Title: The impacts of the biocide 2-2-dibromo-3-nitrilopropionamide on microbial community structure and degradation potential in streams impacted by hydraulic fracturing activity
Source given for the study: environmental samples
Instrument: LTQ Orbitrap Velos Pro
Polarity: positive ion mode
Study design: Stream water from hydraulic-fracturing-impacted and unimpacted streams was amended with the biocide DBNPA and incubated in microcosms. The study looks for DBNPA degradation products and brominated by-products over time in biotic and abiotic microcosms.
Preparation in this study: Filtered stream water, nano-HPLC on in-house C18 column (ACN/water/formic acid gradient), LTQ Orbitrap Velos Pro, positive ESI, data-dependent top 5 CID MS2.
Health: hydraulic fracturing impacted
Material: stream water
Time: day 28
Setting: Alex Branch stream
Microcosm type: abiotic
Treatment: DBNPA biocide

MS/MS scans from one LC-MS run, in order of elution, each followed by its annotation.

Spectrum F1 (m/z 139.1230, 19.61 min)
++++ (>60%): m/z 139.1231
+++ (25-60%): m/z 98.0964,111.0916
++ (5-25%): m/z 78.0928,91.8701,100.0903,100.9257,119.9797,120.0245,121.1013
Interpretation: Ion formula C8H15N2+; adduct and structure open. (p = 0.97).
Peak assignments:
- 139.1231 = C8H15N2+ precursor
- 111.0916 = C6H11N2+ (C2H4 lost)
- 98.0964 = C6H12N+ (C2H3N lost)

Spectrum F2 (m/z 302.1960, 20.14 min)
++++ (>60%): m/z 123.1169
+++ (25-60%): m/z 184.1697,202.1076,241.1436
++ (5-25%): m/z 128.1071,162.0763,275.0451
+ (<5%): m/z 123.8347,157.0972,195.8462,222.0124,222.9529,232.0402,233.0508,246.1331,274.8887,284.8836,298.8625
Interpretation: C15H28NO5+; most likely C15H27NO5 as [M+H]+. No structure assigned. Likely class: Fatty Acyls. (p = 0.90).
Peak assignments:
- 246.1331 = C11H20NO5+ (C4H8 lost)
- 241.1436 = C13H21O4+ (C2H7NO lost)
- 202.1076 = C9H16NO4+
- 184.1697 = C11H22NO+
- 162.0763 = C6H12NO4+
- 128.1071 = C7H14NO+
- 123.1169 = C9H15+
Structure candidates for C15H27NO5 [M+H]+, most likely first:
- 0.15 CC1(C)CC(OC(=O)CCC(=O)O)CC(C)(C)N1CCO
- 0.08 CC1(C)CC(O)CC(C)(C)N1CCOC(=O)CCC(=O)O
- 0.04 CCON1C(C)(C)CC(OC(=O)CCC(=O)O)CC1(C)C
- 0.04 CC(O)N1C(C)(C)CC(OC(=O)CCC(=O)O)CC1(C)C
- 0.69 something else

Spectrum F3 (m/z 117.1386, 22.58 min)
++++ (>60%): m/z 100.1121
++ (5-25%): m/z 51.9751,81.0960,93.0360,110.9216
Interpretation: C6H17N2+; most likely C6H16N2 as [M+H]+. No structure assigned. Likely class: Organonitrogen compounds. (p = 0.99).
Peak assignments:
- 100.1121 = C6H14N+ (NH3 lost)
Structure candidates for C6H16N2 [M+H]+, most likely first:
- 0.32 1,6-Hexanediamine, NCCCCCCN
- 0.04 2-ethylbutane-1,3-diamine, CCC(CN)C(C)N
- 0.04 N',N'-diethylethane-1,2-diamine, CCN(CC)CCN
- 0.60 something else

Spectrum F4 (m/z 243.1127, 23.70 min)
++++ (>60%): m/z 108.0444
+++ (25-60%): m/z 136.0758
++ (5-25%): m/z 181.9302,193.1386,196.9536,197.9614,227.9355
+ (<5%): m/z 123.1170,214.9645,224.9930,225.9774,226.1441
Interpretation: Ion formula C14H15N2O2+; adduct and structure open. (p = 0.93).
Peak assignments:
- 136.0758 = C8H10NO+
- 108.0444 = C6H6NO+

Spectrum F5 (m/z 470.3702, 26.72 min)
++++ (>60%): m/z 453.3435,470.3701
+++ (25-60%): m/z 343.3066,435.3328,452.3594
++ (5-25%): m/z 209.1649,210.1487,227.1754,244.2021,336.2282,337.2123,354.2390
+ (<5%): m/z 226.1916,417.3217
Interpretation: C24H48N5O4+; most likely C24H47N5O4 as [M+H]+. No structure assigned. (p = 0.88).
Peak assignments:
- 470.3701 = C24H48N5O4+ precursor
- 453.3435 = C24H45N4O4+ (NH3 lost)
- 452.3594 = C24H46N5O3+ (H2O lost)
- 435.3328 = C24H43N4O3+ (H2O + NH3 lost)
- 354.2390 = C18H32N3O4+
- 343.3066 = C18H39N4O2+
- 336.2282 = C20H32O4+•
- 244.2021 = C12H26N3O2+
- 227.1754 = C12H23N2O2+
- 226.1916 = C12H24N3O+
- 210.1487 = C12H20NO2+
- 209.1649 = C12H21N2O+
